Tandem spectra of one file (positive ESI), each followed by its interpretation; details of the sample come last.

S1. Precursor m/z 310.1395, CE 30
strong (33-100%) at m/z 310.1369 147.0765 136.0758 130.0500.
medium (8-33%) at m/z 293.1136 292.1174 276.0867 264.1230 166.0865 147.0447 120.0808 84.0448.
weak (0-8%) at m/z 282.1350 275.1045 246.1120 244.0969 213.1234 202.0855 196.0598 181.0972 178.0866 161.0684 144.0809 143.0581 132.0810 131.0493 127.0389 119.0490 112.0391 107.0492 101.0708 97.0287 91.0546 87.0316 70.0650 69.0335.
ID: Unknown. tR 450 s.

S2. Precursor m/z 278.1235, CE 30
strong (33-100%) at m/z 260.1130 [C11H18NO6+] 242.1024 [C11H16NO5+].
medium (8-33%) at m/z 278.1236 [C11H20NO7+ (precursor)] 232.1182 [C10H18NO5+] 214.1075 [C10H16NO4+] 128.0707 [C6H10NO2+] 116.0707 [C5H10NO2+].
weak (0-8%) at m/z 196.0969 127.0390 112.0756 100.0758 97.0284 70.0652 [C4H8N+].
ID: C11H20NO7+; most likely C11H19NO7 as [M+H]+. No structure assigned. Estimated probability 0.99. tR 450 s.
Structure candidates for C11H19NO7 [M+H]+, most likely first: N-(1-Deoxy-1-fructosyl)proline, O=C(O)C1CCCN1CC1(O)OC(CO)C(O)C1O (0.14); O=C(O)C1CCCN1CC1(O)OCC(O)C(O)C1O (0.14); O=C(OCC1OC(O)C(O)C(O)C1O)C1CCCN1 (0.04); O=CC(O)C(O)C(O)C(O)CN1CCCC1C(=O)O (in silico) (0.04); not listed (0.64)

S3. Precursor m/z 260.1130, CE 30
strong (33-100%) at m/z 260.1128 [C11H18NO6+ (precursor)] 242.1023 [C11H16NO5+].
medium (8-33%) at m/z 232.1181 [C10H18NO5+] 214.1074 [C10H16NO4+] 128.0706 [C6H10NO2+] 116.0706 [C5H10NO2+] 70.0652 [C4H8N+].
weak (0-8%) at m/z 224.0919 198.1130 198.0769 196.0969 [C10H14NO3+] 194.0818 180.1020 178.0867 166.0872 154.0862 154.0505 142.0866 127.0391 112.0756 111.0442 110.0602 100.0759 [C5H10NO+] 99.0441 97.0287 [C5H5O2+] 85.0290 84.0814 81.0341 [C5H5O+] 69.0337 65.0255.
ID: Composition C11H18NO6+; not identified further. Estimated probability 1.00. tR 450 s.

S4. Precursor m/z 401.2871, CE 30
strong (33-100%) at m/z 401.2870 [C18H37N6O4+ (precursor)].
medium (8-33%) at m/z 199.1807 [C11H23N2O+] 175.1192 [C6H15N4O2+] 86.0969 [C5H12N+].
weak (0-8%) at m/z 384.2619 [C18H34N5O4+] 366.2501 302.1344 288.2042 [C12H26N5O3+] 271.1763 [C12H23N4O3+] 253.1653 227.1754 [C12H23N2O2+] 201.1233 158.0925 [C6H12N3O2+] 157.1089 156.1134 [C7H14N3O+] 156.0768 133.0969 130.0974 [C5H12N3O+] 116.0706 [C5H10NO2+] 115.0868 [C5H11N2O+] 114.1027 112.0867 [C5H10N3+] 112.0502 84.0810 72.0806 70.0652 [C4H8N+] 69.0698 60.0559.
ID: [M+H]+ of C18H36N6O4: isoleucylleucylarginine, CCC(C)C(N)C(=O)NC(CC(C)C)C(=O)NC(CCCN=C(N)N)C(=O)O, or an isomer much like it. Class: Polypeptides. Estimated probability 0.98. tR 451 s.
Structure candidates for C18H36N6O4 [M+H]+, most likely first: leucylleucylarginine, CC(C)CC(N)C(=O)NC(CC(C)C)C(=O)NC(CCCN=C(N)N)C(=O)O (0.30); isoleucylleucylarginine, CCC(C)C(N)C(=O)NC(CC(C)C)C(=O)NC(CCCN=C(N)N)C(=O)O (0.04); leucylisoleucylarginine, CCC(C)C(NC(=O)C(N)CC(C)C)C(=O)NC(CCCN=C(N)N)C(=O)O (0.03); not listed (0.63)

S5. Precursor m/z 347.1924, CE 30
strong (33-100%) at m/z 258.1086 [C10H16N3O5+] 147.0765 [C5H11N2O3+] 120.0656 [C4H10NO3+] 102.0551 [C4H8NO2+] 72.0808 [C4H10N+].
medium (8-33%) at m/z 347.1910 [C14H27N4O6+ (precursor)] 330.1288 329.1817 [C14H25N4O5+] 312.1555 [C14H22N3O5+] 242.1508 [C11H20N3O3+] 230.1135 [C9H16N3O4+] 228.1345 [C10H18N3O3+] 210.1234 [C10H16N3O2+] 205.1183 [C8H17N2O4+] 201.0871 [C8H13N2O4+] 200.1392 [C9H18N3O2+] 200.1036 [C8H14N3O3+] 198.0870 [C8H12N3O3+] 183.1131 [C9H15N2O2+] 182.1291 [C9H16N3O+] 173.0920 [C7H13N2O3+] 171.0762 [C7H11N2O3+] 143.0820 [C6H11N2O2+] 130.0500 [C5H8NO3+] 129.0658 [C5H9N2O2+] 119.0816 [C4H11N2O2+] 101.0710 [C4H9N2O+] 86.0969 [C5H12N+] 84.0449 [C4H6NO+] 83.0610 [C4H7N2+] 74.0600 [C3H8NO+] 70.0289 [C3H4NO+].
weak (0-8%) at m/z 330.1680 197.1285 [C10H17N2O2+] 90.0553 [C3H8NO2+] 88.0398 [C3H6NO2+].
ID: C14H27N4O6+; most likely C14H26N4O6 as [M+H]+. No structure assigned. Estimated probability 0.99. tR 451 s.

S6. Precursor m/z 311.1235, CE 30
strong (33-100%) at m/z 311.1281 182.0814 [C9H12NO3+] 165.0548 [C9H9O3+ (piece *C(Cc1ccc(O)cc1)C(=O)O)] 136.0759 [C8H10NO+ tyrosine immonium].
medium (8-33%) at m/z 294.0962 248.0917 [C13H14NO4+] 202.0863 [C12H12NO2+] 147.0443 [C9H7O2+] 130.0500 [C5H8NO3+] 123.0440 [C7H7O2+] 119.0491 [C8H7O+] 84.0449 [C4H6NO+].
weak (0-8%) at m/z 293.1208 277.0885 276.0890 265.1246 240.0956 212.0647 148.0804 147.0768 137.0793 131.0534 121.0845 102.0551 [C4H8NO2+ (piece *CCC(N)C(=O)O)] 91.0550 84.0814 70.0652.
ID: Putatively Glutamyltyrosine (C14H18N2O6, [M+H]+): NC(CCC(O)=NC(Cc1ccc(O)cc1)C(=O)O)C(=O)O. tR 452 s.

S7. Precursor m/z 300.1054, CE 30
strong (33-100%) at m/z 300.1055 [C11H19NNaO7+ (precursor)].
medium (8-33%) at m/z 138.0527 [C5H9NNaO2+] 70.0652 [C4H8N+].
weak (0-8%) at m/z 282.0948 [C11H17NNaO6+] 238.1045 [C10H17NNaO4+] 220.0943 [C10H15NNaO3+] 219.0861 [C9H15O6+] 213.1235 210.0738 [C8H13NNaO4+] 203.1028 196.0939 [C8H15NNaO3+] 195.1133 190.0838 [C9H13NNaO2+] 185.0923 185.0426 [C6H10NaO5+] 180.0634 [C7H11NNaO3+] 178.0840 [C8H13NNaO2+] 173.0426 [C5H10NaO5+] 167.0313 [C6H8NaO4+] 157.0973 150.0523 [C6H9NNaO2+] 148.0731 [C7H11NNaO+] 143.0315 [C4H8NaO4+] 136.0738 [C6H11NNaO+] 130.0863 [C6H12NO2+] 116.0707 [C5H10NO2+] 113.0209 [C3H6NaO3+] 103.0390 [C4H7O3+] 95.0105 [C3H4NaO2+] 93.0552 [C3H9O3+] 92.0475 [C4H7NNa+] 86.0969 [C5H12N+] 84.0813 [C5H10N+] 83.0108 [C2H4NaO2+] 75.0441 [C3H7O2+] 57.0337 [C3H5O+].
ID: C11H19NNaO7+; most likely C11H19NO7 as [M+Na]+. No structure assigned. Class: Carboxylic acids and derivatives. Estimated probability 0.98. tR 452 s.
Structure candidates for C11H19NO7 [M+Na]+, most likely first: O=C(CN1CCCC1C(=O)O)C(O)C(O)C(O)CO (0.11); O=C(O)C1CCCN1C1C(O)OC(CO)C(O)C1O (0.09); N-(1-Deoxy-1-fructosyl)proline, O=C(O)C1CCCN1CC1(O)OC(CO)C(O)C1O (0.04); O=C(O)C1CCCN1C1(CO)OC(CO)C(O)C1O (0.04); not listed (0.72)

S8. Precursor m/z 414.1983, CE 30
strong (33-100%) at m/z 414.1971 [C17H28N5O7+ (precursor)] 244.1294 [C10H18N3O4+] 70.0652 [C4H8N+].
medium (8-33%) at m/z 339.1661 [C15H23N4O5+] 301.1508 [C12H21N4O5+] 171.0766 [C7H11N2O3+] 169.0973 [C8H13N2O2+] 155.0817 [C7H11N2O2+] 143.0817 [C6H11N2O2+] 141.1024 [C7H13N2O+] 127.0865 [C6H11N2O+] 86.0605 [C4H8NO+].
weak (0-8%) at m/z 396.1883 339.1212 311.1712 [C14H23N4O4+] 299.1713 268.1618 268.1302 [C12H18N3O4+] 246.1435 228.1343 226.1193 [C10H16N3O3+] 198.1240 187.1077 183.0757 169.1327 147.0762 [C5H11N2O3+] 129.1024 126.0915 116.0705 86.0968 84.0812 72.0807 68.0494.
ID: C17H28N5O7+; most likely C17H27N5O7 as [M+H]+. No structure assigned. Estimated probability 0.95. tR 453 s.
Structure candidates for C17H27N5O7 [M+H]+, most likely first: CC(NC(=O)C1CCCN1C(=O)CNC(=O)C1CC(O)CN1)C(=O)NCC(=O)O (in silico) (0.17); not listed (0.83)

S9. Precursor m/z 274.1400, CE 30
strong (33-100%) at m/z 274.1395 [C11H20N3O5+ (precursor)] 70.0652 [C4H8N+].
medium (8-33%) at m/z 256.0817 238.0712 187.1079 [C8H15N2O3+] 185.0922 [C8H13N2O3+] 177.0866 [C6H13N2O4+] 157.0972 [C7H13N2O2+] 130.0501 [C5H8NO3+] 97.0285 [C5H5O2+].
weak (0-8%) at m/z 256.1289 226.0717 224.9243 215.0540 199.1077 [C9H15N2O3+] 197.0442 192.0654 173.0921 [C7H13N2O3+] 171.1125 167.0338 [C8H7O4+] 164.0705 159.0769 154.0504 151.0391 142.0500 121.0281 [C7H5O2+] 116.0702 114.0547 84.0811 84.0447 [C4H6NO+] 81.0335 74.0601 60.0445 [C2H6NO+].
ID: C11H20N3O5+; most likely C11H19N3O5 as [M+H]+. No structure assigned. Estimated probability 1.00. tR 455 s.

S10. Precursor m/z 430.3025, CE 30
strong (33-100%) at m/z 430.3025 [C20H40N5O5+ (precursor)] 204.1344 [C8H18N3O3+] 86.0969 [C5H12N+].
medium (8-33%) at m/z 199.1805 [C11H23N2O+] 129.1021 [C6H13N2O+] 84.0813 [C5H10N+] 70.0651 [C4H8N+].
weak (0-8%) at m/z 412.2953 395.2671 317.2177 [C14H29N4O4+] 311.1710 299.2076 [C14H27N4O3+] 284.1958 267.1451 230.1144 227.1756 [C12H23N2O2+] 215.1388 204.1123 200.1395 197.1649 187.1079 [C8H15N2O3+] 186.1242 [C8H16N3O2+] 183.1514 173.1288 169.0983 162.1031 152.0564 147.1128 [C6H15N2O2+] 141.1022 [C7H13N2O+] 130.0865 [C6H12NO2+] 116.0705 [C5H10NO2+] 110.0710 [C5H8N3+] 105.0659 101.1073 [C5H13N2+] 72.0807 [C4H10N+] 60.0446.
ID: Level 3: related to the [M+H]+ ion of isoleucylisoleucyllysine, CCC(C)C(N)C(=O)NC(C(=O)NC(CCCCN)C(=O)O)C(C)CC, with +C2H3NO (+57.0215 Da). Likely C20H39N5O5, observed as [M+H]+. Treat the relationship as a lead only. tR 457 s.

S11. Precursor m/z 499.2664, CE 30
strong (33-100%) at m/z 253.1297 [C11H17N4O3+] 235.1191 [C11H15N4O2+] 156.0769 [C6H10N3O2+].
medium (8-33%) at m/z 499.2666 [C25H35N6O5+ (precursor)] 120.0809 [C8H10N+] 110.0713 [C5H8N3+] 70.0652 [C4H8N+].
weak (0-8%) at m/z 352.1994 344.1993 272.1606 [C12H22N3O4+] 247.1444 219.1499 [C13H19N2O+] 207.1242 197.1283 191.1300 169.1337 166.0614 162.1027 138.0663 129.1023 116.0704 86.0968 84.0814 72.0808 [C4H10N+].
ID: Composition C25H35N6O5+; not identified further. Estimated probability 1.00. tR 458 s.

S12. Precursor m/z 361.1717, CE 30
strong (33-100%) at m/z 86.0969 [C5H12N+].
medium (8-33%) at m/z 327.1189 297.1555 [C13H21N4O4+] 247.1288 [C10H19N2O5+] 244.0935 [C9H14N3O5+] 242.1500 [C11H20N3O3+] 230.1136 [C9H16N3O4+] 230.0774 [C8H12N3O5+] 202.0820 [C7H12N3O4+] 186.1238 [C8H16N3O2+] 185.0558 [C7H9N2O4+] 184.0717 [C7H10N3O3+] 175.1079 [C7H15N2O3+] 152.0568 131.1179 [C6H15N2O+] 129.1022 [C6H13N2O+] 118.0861 [C5H12NO2+] 88.0399 [C3H6NO2+] 87.0557 [C3H7N2O+] 72.0808 [C4H10N+].
weak (0-8%) at m/z 344.1424 343.2019 343.1578 298.1385 263.1027 [C13H15N2O4+] 248.1244 [C9H18N3O5+] 231.0980 [C9H15N2O5+] 225.1239 [C11H17N2O3+] 216.0989 [C8H14N3O4+] 189.1242 [C8H17N2O3+] 169.0612 [C7H9N2O3+] 166.0869 [C9H12NO2+] 132.1022 [C6H14NO2+] 102.0551 [C4H8NO2+] 84.0448 [C4H6NO+] 81.0341 [C5H5O+].
ID: C14H25N4O7+; most likely C14H24N4O7 as [M+H]+. No structure assigned. Estimated probability 0.96. tR 458 s.

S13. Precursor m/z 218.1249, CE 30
strong (33-100%) at m/z 218.1249 [C7H16N5O3+ (precursor)] 175.1190 [C6H15N4O2+].
medium (8-33%) at m/z 201.0983 [C7H13N4O3+] 158.0927 [C6H12N3O2+] 116.0706 [C5H10NO2+] 70.0652 [C4H8N+] 60.0559.
weak (0-8%) at m/z 159.0762 [C6H11N2O3+] 157.1085 [C6H13N4O+] 130.0976 [C5H12N3O+] 115.0869 [C5H11N2O+] 114.0550 113.0708 [C5H9N2O+] 112.0869 [C5H10N3+] 72.0806 [C4H10N+].
ID: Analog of Valylarginine (CC(C)C(N)C(=O)NC(CCCN=C(N)N)C(=O)O); mass difference -56.0626, -C4H8. Formula C7H15N5O3, [M+H]+. The link is tentative. tR 458 s.

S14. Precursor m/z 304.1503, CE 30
strong (33-100%) at m/z 201.1236 [C9H17N2O3+] 86.0969 [C5H12N+] 72.0808 [C4H10N+].
medium (8-33%) at m/z 304.1525 [C12H22N3O6+ (precursor)] 247.1291 [C10H19N2O5+] 229.1184 [C10H17N2O4+] 215.1027 [C9H15N2O4+] 205.0820 [C7H13N2O5+] 187.1074 [C8H15N2O3+] 187.0716 [C7H11N2O4+] 173.0559 [C6H9N2O4+] 132.1019 [C6H14NO2+].
weak (0-8%) at m/z 286.1408 286.1090 258.1449 [C11H20N3O4+] 258.1141 240.1351 183.1132 170.0457 169.0975 [C8H13N2O2+] 159.0772 148.0803 147.0766 145.0607 [C5H9N2O3+] 143.1182 130.0502 127.0506 [C5H7N2O2+] 110.0710 102.0550 [C4H8NO2+] 90.0551 [C3H8NO2+] 88.0396 84.0447 [C4H6NO+] 76.0394 70.0654 70.0288 [C3H4NO+] 55.0546 [C4H7+].
ID: C12H22N3O6+; most likely C12H21N3O6 as [M+H]+. No structure assigned. Estimated probability 0.94. tR 461 s.
Structure candidates for C12H21N3O6 [M+H]+, most likely first: Val-Glu-Gly, CC(C)C(N)C(=O)NC(CCC(=O)O)C(=O)NCC(=O)O (0.12); not listed (0.88)

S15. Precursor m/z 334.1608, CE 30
strong (33-100%) at m/z 229.1185 [C10H17N2O4+] 217.0822 [C8H13N2O5+] 201.1236 [C9H17N2O3+] 189.0873 [C7H13N2O4+] 171.0764 [C7H11N2O3+] 118.0863 [C5H12NO2+] 86.0969 [C5H12N+] 74.0601 [C3H8NO+] 72.0808 [C4H10N+].
medium (8-33%) at m/z 334.1560 316.1492 233.1131 [C9H17N2O5+] 187.1079 [C8H15N2O3+] 145.0971 [C6H13N2O2+] 132.0840 129.0659 [C5H9N2O2+] 88.0397 [C3H6NO2+] 84.0812 [C5H10N+] 84.0449 [C4H6NO+].
weak (0-8%) at m/z 270.1462 205.1182 [C8H17N2O4+] 199.0717 [C8H11N2O4+] 198.0760 [C9H12NO4+] 184.0970 [C9H14NO3+] 173.0922 [C7H13N2O3+] 159.1138 [C7H15N2O2+] 155.1180 [C8H15N2O+] 145.0612 [C5H9N2O3+] 144.0658 [C6H10NO3+] 126.0553 [C6H8NO2+] 102.0552 [C4H8NO2+] 101.0709 [C4H9N2O+] 70.0653 [C4H8N+] 70.0288 [C3H4NO+] 60.0445 [C2H6NO+] 56.0498 [C3H6N+].
ID: C13H24N3O7+; most likely C13H23N3O7 as [M+H]+. No structure assigned. Estimated probability 0.97. tR 463 s.

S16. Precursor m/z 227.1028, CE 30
strong (33-100%) at m/z 227.1022 [C10H15N2O4+ (precursor)] 116.0706 [C5H10NO2+] 84.0449 [C4H6NO+ (piece *C1CCC(=O)N1)] 70.0652 [C4H8N+ pyrrolinium (proline/pyrrolidine immonium)].
medium (8-33%) at m/z 209.0922 [C10H13N2O3+] 181.0974 [C9H13N2O2+].
weak (0-8%) at m/z 129.1024 86.0970 84.0812 [C5H10N+] 83.0610.
ID: [M+H]+ of PyroGlu-Pro (C10H14N2O4); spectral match. O=C1CCC(C(=O)N2CCCC2C(=O)O)N1. tR 463 s.

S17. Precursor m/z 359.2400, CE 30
strong (33-100%) at m/z 359.2402 [C15H31N6O4+ (precursor)].
medium (8-33%) at m/z 225.1713 [C11H21N4O+] 70.0652 [C4H8N+].
weak (0-8%) at m/z 342.2137 [C15H28N5O4+] 300.1928 288.2034 [C12H26N5O3+] 271.1765 [C12H23N4O3+] 270.1928 [C12H24N5O2+] 253.1657 [C12H21N4O2+] 242.1977 [C11H24N5O+] 228.1719 211.1444 [C11H19N2O2+] 210.1603 [C11H20N3O+] 208.1443 203.1398 [C9H19N2O3+] 183.1495 [C10H19N2O+] 182.1654 175.1194 [C6H15N4O2+] 157.1087 [C6H13N4O+] 140.0820 [C6H10N3O+] 129.1019 [C6H13N2O+] 115.0867 [C5H11N2O+] 112.0870 [C5H10N3+] 88.0762 [C4H10NO+] 86.0970 [C5H12N+] 71.0492 [C4H7O+] 60.0559.
ID: C15H31N6O4+; most likely C15H30N6O4 as [M+H]+. No structure assigned. Estimated probability 0.97. tR 463 s.
Structure candidates for C15H30N6O4 [M+H]+, most likely first: Arg-Leu-Ala, CC(C)CC(NC(=O)C(N)CCCN=C(N)N)C(=O)NC(C)C(=O)O (0.16); Arg-Ile-Ala, CCC(C)C(NC(=O)C(N)CCCN=C(N)N)C(=O)NC(C)C(=O)O (0.09); not listed (0.75)

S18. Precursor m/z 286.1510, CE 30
strong (33-100%) at m/z 286.1508 [C11H20N5O4+ (precursor)].
medium (8-33%) at m/z 227.1028 [C10H15N2O4+] 189.0872 [C7H13N2O4+] 116.0707 [C5H10NO2+] 70.0652 [C4H8N+].
weak (0-8%) at m/z 269.1246 [C11H17N4O4+] 268.1408 [C11H18N5O3+] 252.0978 251.1140 [C11H15N4O3+] 241.1297 226.1183 [C10H16N3O3+] 224.1033 [C10H14N3O3+] 209.0928 [C10H13N2O3+] 206.0932 183.1135 181.0968 [C9H13N2O2+] 175.1194 [C6H15N4O2+] 158.0928 [C6H12N3O2+] 157.1095 154.0614 [C6H8N3O2+] 144.0660 142.0500 140.0810 130.0977 129.0664 [C5H9N2O2+] 115.0866 [C5H11N2O+] 114.0553 113.0713 112.0870 [C5H10N3+] 86.0971 86.0605 [C4H8NO+] 84.0449 [C4H6NO+] 72.0811 [C4H10N+] 60.0558.
ID: C11H20N5O4+; most likely C11H19N5O4 as [M+H]+. No structure assigned. Estimated probability 0.78. tR 463 s.
Structure candidates for C11H19N5O4 [M+H]+, most likely first: NC(N)=NCCCC(NC(=O)C1CCC(=O)N1)C(=O)O (0.07); cyclo(L-arginyl-glutamyl), N=C(N)NCCCC1NC(=O)C(CCC(=O)O)NC1=O (0.06); not listed (0.87)

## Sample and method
MS platform: Thermo Q Exactive HF hybrid Orbitrap
Run type: pooled QC
Sample: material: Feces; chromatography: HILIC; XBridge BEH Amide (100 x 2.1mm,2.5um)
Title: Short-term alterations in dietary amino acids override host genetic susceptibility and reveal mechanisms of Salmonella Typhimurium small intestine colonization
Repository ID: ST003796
